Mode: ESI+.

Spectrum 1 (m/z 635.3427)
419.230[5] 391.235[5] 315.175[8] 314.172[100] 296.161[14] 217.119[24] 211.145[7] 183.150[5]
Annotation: Ion C30H47N6O9+, likely [M+H]+ of C30H46N6O9; structure open. Estimated probability 0.92. It comes off at 2.6 min.
Ranked candidates for C30H46N6O9 [M+H]+: CC(C)CC(NC(=O)C1CCCN1C(=O)C1CCC(=O)N1)C(=O)N1CCCC1C(=O)N1CCCC1C(=O)NC(C(=O)O)C(C)O (in silico) 0.13; CCC(C)C(NC(=O)C1CCCN1C(=O)C1CCC(=O)N1)C(=O)N1CCCC1C(=O)N1CCCC1C(=O)NC(C(=O)O)C(C)O (in silico) 0.03; not listed 0.84
Peaks: 183.150 C10H19N2O+; 211.145 C11H19N2O2+; 296.161 C14H22N3O4+; 314.172 C14H24N3O5+; 419.230 C21H31N4O5+

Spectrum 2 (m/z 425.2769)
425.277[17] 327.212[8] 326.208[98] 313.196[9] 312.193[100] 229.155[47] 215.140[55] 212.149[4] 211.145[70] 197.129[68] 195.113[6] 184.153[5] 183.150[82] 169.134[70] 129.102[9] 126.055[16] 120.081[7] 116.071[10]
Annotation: Ion C21H37N4O5+, likely [M+H]+ of C21H36N4O5; structure open. Estimated probability 0.98. It comes off at 2.3 min.
Peaks: 116.071 C5H10NO2+; 120.081 C8H10N+; 126.055 C6H8NO2+; 129.102 C6H13N2O+; 169.134 C9H17N2O+; 183.150 C10H19N2O+; 195.113 C10H15N2O2+; 197.129 C10H17N2O2+; 211.145 C11H19N2O2+; 215.140 C10H19N2O3+; 229.155 C11H21N2O3+; 312.193 C15H26N3O4+; 326.208 C16H28N3O4+ loss of C5H9NO; 425.277 C21H37N4O5+ precursor

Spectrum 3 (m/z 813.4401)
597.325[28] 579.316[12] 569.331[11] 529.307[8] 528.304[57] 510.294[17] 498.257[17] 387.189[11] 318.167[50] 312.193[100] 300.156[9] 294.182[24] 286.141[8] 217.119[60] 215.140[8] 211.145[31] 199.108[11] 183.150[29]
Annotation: Ion C36H61N8O13+, likely [M+H]+ of C36H60N8O13; structure open. Estimated probability 0.94. It comes off at 2.5 min.
Peaks: 183.150 C10H19N2O+; 199.108 C9H15N2O3+; 211.145 C11H19N2O2+; 215.140 C10H19N2O3+; 294.182 C15H24N3O3+

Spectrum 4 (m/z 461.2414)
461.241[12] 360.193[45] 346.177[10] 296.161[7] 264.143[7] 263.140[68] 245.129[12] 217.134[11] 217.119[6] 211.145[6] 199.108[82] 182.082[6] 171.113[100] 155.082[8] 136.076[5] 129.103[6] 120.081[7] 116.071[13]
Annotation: Ion C23H33N4O6+, likely [M+H]+ of C23H32N4O6; structure open. Estimated probability 0.97. It comes off at 2.5 min.
Ranked candidates for C23H32N4O6 [M+H]+: CC(O)C(N)C(=O)N1CCCC1C(=O)N1CCCC1C(=O)NC(Cc1ccccc1)C(=O)O (in silico) 0.16; not listed 0.84
Peaks: 116.071 C5H10NO2+; 120.081 C8H10N+; 129.103 C6H13N2O+; 136.076 C8H10NO+; 155.082 C7H11N2O2+; 171.113 C8H15N2O2+; 182.082 C9H12NO3+; 199.108 C9H15N2O3+; 211.145 C11H19N2O2+; 217.119 C9H17N2O4+; 217.134 C13H17N2O+; 245.129 C14H17N2O2+; 263.140 C14H19N2O3+; 296.161 C14H22N3O4+; 346.177 C18H24N3O4+; 360.193 C19H26N3O4+; 461.241 C23H33N4O6+ precursor

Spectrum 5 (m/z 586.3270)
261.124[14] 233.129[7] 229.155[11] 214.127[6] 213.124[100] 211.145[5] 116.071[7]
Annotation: Unknown. It comes off at 2.5 min.

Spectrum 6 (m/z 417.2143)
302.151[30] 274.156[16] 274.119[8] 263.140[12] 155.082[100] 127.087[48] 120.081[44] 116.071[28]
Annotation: Ion C21H29N4O5+, likely [M+H]+ of C21H28N4O5; structure open. Likely class: Polypeptides. Estimated probability 1.00. It comes off at 2.5 min.
Ranked candidates for C21H28N4O5 [M+H]+: NCC(=O)N1CCCC1C(=O)NC(Cc1ccccc1)C(=O)N1CCCC1C(=O)O (in silico) 0.16; not listed 0.84
Peaks: 116.071 C5H10NO2+; 120.081 C8H10N+; 127.087 C6H11N2O+; 155.082 C7H11N2O2+; 263.140 C14H19N2O3+; 274.119 C14H16N3O3+; 274.156 C15H20N3O2+; 302.151 C16H20N3O3+

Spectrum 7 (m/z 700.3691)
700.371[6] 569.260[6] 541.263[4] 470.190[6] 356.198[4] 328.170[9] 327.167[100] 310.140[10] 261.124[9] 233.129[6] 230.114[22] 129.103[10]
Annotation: Ion C34H50N7O9+, likely [M+H]+ of C34H49N7O9; structure open. Estimated probability 0.98. It comes off at 2.4 min.
Peaks: 129.103 C6H13N2O+; 233.129 C13H17N2O2+; 261.124 C14H17N2O3+; 327.167 C14H23N4O5+; 356.198 C20H26N3O3+; 470.190 C19H28N5O9+; 569.260 C29H37N4O8+; 700.371 C34H50N7O9+ precursor

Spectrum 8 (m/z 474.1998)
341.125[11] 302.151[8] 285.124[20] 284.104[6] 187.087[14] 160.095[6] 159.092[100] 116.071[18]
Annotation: Ion C22H28N5O7+, likely [M+H]+ of C22H27N5O7; structure open. Estimated probability 1.00. It comes off at 2.5 min.
Ranked candidates for C22H27N5O7 [M+H]+: NCC(=O)NC(CC(=O)O)C(=O)NC(Cc1c[nH]c2ccccc12)C(=O)N1CCCC1C(=O)O (in silico) 0.22; not listed 0.78
Peaks: 116.071 C5H10NO2+; 159.092 C10H11N2+; 187.087 C11H11N2O+; 284.104 C15H14N3O3+; 285.124 C16H17N2O3+; 302.151 C16H20N3O3+; 341.125 C17H17N4O4+

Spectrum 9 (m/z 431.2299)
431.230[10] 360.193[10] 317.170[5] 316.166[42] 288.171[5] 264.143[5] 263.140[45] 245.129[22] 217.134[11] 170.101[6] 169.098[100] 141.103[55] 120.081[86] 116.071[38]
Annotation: Ion C22H31N4O5+, likely [M+H]+ of C22H30N4O5; structure open. Estimated probability 0.99. It comes off at 2.5 min.
Ranked candidates for C22H30N4O5 [M+H]+: CC(N)C(=O)N1CCCC1C(=O)NC(Cc1ccccc1)C(=O)N1CCCC1C(=O)O (in silico) 0.22; not listed 0.78
Peaks: 116.071 C5H10NO2+; 120.081 C8H10N+; 141.103 C7H13N2O+; 169.098 C8H13N2O2+; 217.134 C13H17N2O+; 245.129 C14H17N2O2+; 263.140 C14H19N2O3+; 288.171 C16H22N3O2+; 316.166 C17H22N3O3+; 360.193 C19H26N3O4+ loss of C3H5NO; 431.230 C22H31N4O5+ precursor

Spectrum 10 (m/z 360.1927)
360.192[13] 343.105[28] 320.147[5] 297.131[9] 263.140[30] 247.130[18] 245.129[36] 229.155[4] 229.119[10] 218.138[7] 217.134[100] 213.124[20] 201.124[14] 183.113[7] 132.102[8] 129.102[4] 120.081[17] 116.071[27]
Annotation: Composition C19H26N3O4+; not identified further. May be an in-source fragment. Estimated probability 0.98. It comes off at 2.5 min.
Peaks: 116.071 C5H10NO2+; 120.081 C8H10N+; 129.102 C6H13N2O+; 132.102 C6H14NO2+; 183.113 C9H15N2O2+; 201.124 C9H17N2O3+; 213.124 C10H17N2O3+; 217.134 C13H17N2O+; 229.119 C10H17N2O4+; 229.155 C11H21N2O3+; 245.129 C14H17N2O2+; 263.140 C14H19N2O3+ loss of C5H7NO; 360.192 C19H26N3O4+ precursor

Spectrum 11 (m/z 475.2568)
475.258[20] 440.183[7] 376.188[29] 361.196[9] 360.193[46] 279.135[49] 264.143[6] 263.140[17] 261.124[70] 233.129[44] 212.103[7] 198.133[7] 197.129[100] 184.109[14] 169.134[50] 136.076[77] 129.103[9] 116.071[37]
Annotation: Ion C24H35N4O6+, likely [M+H]+ of C24H34N4O6; structure open. Likely class: Polypeptides. Estimated probability 0.96. It comes off at 2.3 min.
Ranked candidates for C24H34N4O6 [M+H]+: CC(C)C(N)C(=O)N1CCCC1C(=O)NC(Cc1ccc(O)cc1)C(=O)N1CCCC1C(=O)O (in silico) 0.23; not listed 0.77
Peaks: 116.071 C5H10NO2+; 129.103 C6H13N2O+; 136.076 C8H10NO+; 169.134 C9H17N2O+; 184.109 C8H14N3O2+; 197.129 C10H17N2O2+; 212.103 C9H14N3O3+; 233.129 C13H17N2O2+; 261.124 C14H17N2O3+; 263.140 C14H19N2O3+; 279.135 C14H19N2O4+; 360.193 C19H26N3O4+; 376.188 C19H26N3O5+ loss of C5H9NO; 475.258 C24H35N4O6+ precursor

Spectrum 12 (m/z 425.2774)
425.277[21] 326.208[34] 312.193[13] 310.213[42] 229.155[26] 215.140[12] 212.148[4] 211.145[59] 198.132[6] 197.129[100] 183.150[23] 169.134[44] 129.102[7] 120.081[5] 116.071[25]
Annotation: Ion C21H37N4O5+, likely [M+H]+ of C21H36N4O5; structure open. Likely class: Polypeptides. Estimated probability 0.98. It comes off at 2.5 min.
Peaks: 116.071 C5H10NO2+; 120.081 C8H10N+; 129.102 C6H13N2O+; 169.134 C9H17N2O+; 183.150 C10H19N2O+; 197.129 C10H17N2O2+; 211.145 C11H19N2O2+; 215.140 C10H19N2O3+; 229.155 C11H21N2O3+; 310.213 C16H28N3O3+; 312.193 C15H26N3O4+; 326.208 C16H28N3O4+ loss of C5H9NO; 425.277 C21H37N4O5+ precursor

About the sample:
Sample origin: Streptomyces sp.
Acquired on: Q Exactive
Study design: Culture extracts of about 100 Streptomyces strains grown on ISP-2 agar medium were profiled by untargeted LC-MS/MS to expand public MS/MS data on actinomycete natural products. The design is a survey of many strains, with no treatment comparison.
Run details: medium: ISP-2 agar; time: 14 days; method: C18 reversed phase, positive mode DDA, Q Exactive; extract: methanol; material: culture extract
Study: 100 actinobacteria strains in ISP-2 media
